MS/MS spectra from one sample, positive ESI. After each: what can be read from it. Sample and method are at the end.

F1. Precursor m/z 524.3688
184.072: 100 [C5H15NO4P+]; 104.107: 81 [C5H14NO+]; 124.999: 21 [C2H6O4P+]; 105.110: 11; 105.069: 8 [C8H9+]
Interpretation: [M+H]+ of LPC 18:0, C26H54NO7P (rule-based lipid annotation). The spectrum gives chain length, not branching or attachment site. Elutes at 617 s. CE 39.

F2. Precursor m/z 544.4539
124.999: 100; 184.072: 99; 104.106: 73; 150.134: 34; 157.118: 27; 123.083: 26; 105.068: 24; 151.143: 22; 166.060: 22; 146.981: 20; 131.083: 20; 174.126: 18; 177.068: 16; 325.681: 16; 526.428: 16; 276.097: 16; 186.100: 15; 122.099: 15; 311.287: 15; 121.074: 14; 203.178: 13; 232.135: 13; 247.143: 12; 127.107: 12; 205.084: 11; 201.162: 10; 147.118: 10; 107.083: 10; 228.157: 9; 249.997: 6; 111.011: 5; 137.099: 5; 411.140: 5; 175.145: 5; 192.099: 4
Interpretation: Unknown. Elutes at 642 s. CE 41.

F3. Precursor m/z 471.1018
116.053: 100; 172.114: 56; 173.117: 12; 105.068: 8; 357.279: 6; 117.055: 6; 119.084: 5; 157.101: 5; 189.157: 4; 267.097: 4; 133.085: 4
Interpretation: Unknown. Elutes at 624 s. CE 35.

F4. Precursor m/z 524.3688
104.106: 100 [C5H14NO+]; 184.072: 100 [C5H15NO4P+]; 124.998: 24; 166.061: 11 [C5H13NO3P+]; 105.070: 5 [C8H9+]; 177.162: 4 [C13H21+]; 133.100: 4 [C10H13+]
Interpretation: Fragments are those of a lysophosphatidylcholine. Mass fits LPC 18:0, C26H54NO7P, as [M+H]+. Elutes at 627 s. CE 39.

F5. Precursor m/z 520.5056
264.267: 100 [C18H34N+]; 252.267: 18 [C17H34N+]; 262.250: 14; 265.270: 13; 184.076: 11; 282.279: 8 [C18H36NO+]; 236.235: 7 [C16H30N+]; 124.109: 4; 256.263: 4 [C16H34NO+]
Interpretation: Fragments are those of a ceramide. Mass fits Cer 18:1;O2/16:0, C34H67NO3, as [M+H-H2O]+. Double-bond positions are not determined. Elutes at 641 s. CE 39.

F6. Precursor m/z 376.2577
376.257: 100 [precursor]; 209.128: 31 [C11H17N2O2+]; 292.199: 30 [C16H26N3O2+ loss of C5H8O]; 302.185: 27 [C17H24N3O2+ loss of C4H10O]; 293.187: 25 [C19H23N3+•]; 275.173: 17 [C16H23N2O2+]; 218.128: 9 [C12H16N3O+]; 126.054: 4 [C6H8NO2+]; 208.143: 4 [C11H18N3O+]; 276.172: 4 [C17H24O3+•]; 303.186: 3; 358.246: 3 [C21H32N3O2+ loss of H2O]; 125.069: 2 [C6H9N2O+]; 149.130: 2; 108.043: 2 [C6H6NO+]; 294.190: 2; 102.083: 2; 257.185: 1 [C13H25N2O3+]; 174.089: 1; 135.060: 1
Interpretation: Ion formula C21H34N3O3+; adduct and structure open. Likely class: Benzene and substituted derivatives. (p = 0.94). Elutes at 629 s. CE 28.

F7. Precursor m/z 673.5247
184.072: 100 [C5H15NO4P+]; 124.999: 15 [C2H6O4P+]; 105.068: 4
Interpretation: SM 32:2;O2, C37H73N2O6P, [M+H]+; sphingomyelin by its class-specific fragments. Elutes at 635 s. CE 51.

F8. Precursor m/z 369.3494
109.100: 100 [C8H13+]; 161.131: 76 [C12H17+]; 147.116: 55 [C11H15+]; 107.084: 42 [C8H11+]; 133.100: 39 [C10H13+]; 105.069: 35 [C8H9+]; 121.102: 32; 135.116: 29 [C10H15+]; 149.130: 27; 123.116: 26 [C9H15+]; 119.085: 25 [C9H11+]; 201.160: 17; 111.114: 16; 163.146: 14; 162.133: 13; 151.147: 13 [C11H19+]; 106.073: 12; 257.225: 12 [C19H29+]; 148.119: 11; 159.119: 10; 369.347: 10 [precursor]; 137.130: 9; 287.266: 9; 175.146: 8 [C13H19+]; 145.100: 8 [C11H13+]; 189.159: 8; 267.000: 8; 144.136: 7; 233.218: 7; 261.254: 6; 100.073: 6; 110.103: 6; 124.117: 6; 122.103: 5; 183.065: 5; 203.178: 5 [C15H23+]
Interpretation: Ion formula C27H45+; adduct and structure open. Likely class: Steroids and steroid derivatives. (p = 1.00). Elutes at 623 s. CE 27.

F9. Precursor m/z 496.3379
184.072: 100 [C5H15NO4P+]; 104.107: 42 [C5H14NO+]; 166.061: 19 [C9H10O3+•]; 124.999: 10 [C2H6O4P+]; 109.098: 5; 185.075: 4
Interpretation: Fragments are those of a lysophosphatidylcholine. Mass fits LPC 16:0, C24H50NO7P, as [M+H]+. Elutes at 617 s. CE 37.

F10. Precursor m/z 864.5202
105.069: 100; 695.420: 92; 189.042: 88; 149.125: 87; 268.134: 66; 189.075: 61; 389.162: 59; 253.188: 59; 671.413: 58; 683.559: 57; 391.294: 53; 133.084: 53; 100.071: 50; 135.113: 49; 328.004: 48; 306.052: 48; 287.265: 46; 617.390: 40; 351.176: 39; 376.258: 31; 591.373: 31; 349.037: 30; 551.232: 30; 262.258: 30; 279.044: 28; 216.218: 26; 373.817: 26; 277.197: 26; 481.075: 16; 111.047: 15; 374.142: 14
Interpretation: No confident match or formula. Elutes at 613 s. CE 66.7.

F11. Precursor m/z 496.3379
184.072: 100 [C5H15NO4P+]; 104.107: 74 [C5H14NO+]; 124.998: 11 [C2H6O4P+]; 116.052: 6; 185.074: 6; 313.273: 5 [C19H37O3+]; 230.954: 5; 327.072: 5; 113.057: 5
Interpretation: Lipid: LPC 16:0 (C24H50NO7P, [M+H]+). Elutes at 648 s. CE 37.

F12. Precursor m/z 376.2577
376.257: 100 [precursor]; 302.183: 56 [C17H24N3O2+ loss of C4H10O]; 292.200: 42 [C16H26N3O2+ loss of C5H8O]; 209.126: 33 [C11H17N2O2+]; 293.184: 32 [C16H25N2O3+ loss of C5H9N]; 275.175: 12 [C16H23N2O2+]; 126.053: 11; 303.187: 10; 218.127: 9 [C12H16N3O+]; 210.108: 6; 219.109: 5; 208.142: 4; 125.071: 4; 210.122: 4 [C10H16N3O2+]; 343.224: 3; 220.112: 3; 294.186: 3; 358.248: 3 [C21H32N3O2+ loss of H2O]; 218.153: 2 [C14H20NO+]
Interpretation: Ion formula C21H34N3O3+; adduct and structure open. Likely class: Benzene and substituted derivatives. (p = 0.94). Elutes at 641 s. CE 28.

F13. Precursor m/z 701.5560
184.073: 100 [C5H15NO4P+]; 125.000: 25 [C2H6O4P+]
Interpretation: SM 34:2;O2, C39H77N2O6P, [M+H]+; sphingomyelin by its class-specific fragments. Elutes at 641 s. CE 54.

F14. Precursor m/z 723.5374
184.072: 100; 146.981: 32 [C2H5NaO4P+]; 124.998: 18 [C4HN2O3+]; 109.100: 16 [C8H13+]; 540.474: 15; 444.227: 12; 500.494: 11; 280.263: 10 [C18H34NO+]; 186.075: 10; 135.080: 10 [C9H11O+]; 185.074: 10; 214.083: 9; 180.133: 7; 203.138: 7 [C9H19N2O3+]; 166.060: 7; 283.278: 6; 121.066: 6; 265.267: 6; 261.109: 6; 221.079: 6; 227.197: 6; 133.100: 6 [C10H13+]; 596.399: 5 [C31H60NNaO6P+]; 441.817: 5; 111.044: 5 [C6H7O2+]; 282.276: 4; 286.941: 4; 501.484: 4; 228.167: 4
Interpretation: Ion formula C39H77N2NaO6P+; adduct and structure open. Likely class: Sphingolipids. This ion alone may not settle the call. (p = 0.98). Elutes at 638 s. CE 55.

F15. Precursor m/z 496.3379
184.072: 100 [C5H15NO4P+]; 104.106: 65 [C5H14NO+]; 124.997: 18; 166.061: 7 [C5H13NO3P+]; 109.101: 5 [C8H13+]; 106.071: 4
Interpretation: Fragments are those of a lysophosphatidylcholine. Mass fits LPC 16:0, C24H50NO7P, as [M+H]+. The spectrum gives chain length, not branching or attachment site. Elutes at 635 s. CE 37.

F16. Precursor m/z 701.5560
184.073: 100 [C5H15NO4P+]; 124.998: 15 [C4HN2O3+]
Interpretation: [M+H]+ of SM 34:2;O2, C39H77N2O6P (rule-based lipid annotation). Sum composition; the individual chains are not resolved. Elutes at 650 s. CE 54.

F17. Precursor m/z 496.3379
184.072: 100 [C5H15NO4P+]; 104.107: 36 [C5H14NO+]; 125.000: 9; 185.075: 4
Interpretation: Lipid: LPC 16:0 (C24H50NO7P, [M+H]+). Elutes at 626 s. CE 37.

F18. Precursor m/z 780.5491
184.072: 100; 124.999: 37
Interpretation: Ion formula C42H80NNaO8P+; adduct and structure open. Likely class: Glycerophospholipids. This ion alone may not settle the call. (p = 0.98). Elutes at 656 s. CE 60.

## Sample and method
Organism or sample type: Homo sapiens
Instrument: Agilent 6550 QTOF
Clinical group: unexplained infertility
Method: RPLC positive mode
Material: follicular fluid
Sample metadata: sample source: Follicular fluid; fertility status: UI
Study: Dysregulated Follicular Fluid Metabolism in Women with Unexplained Infertility
Repository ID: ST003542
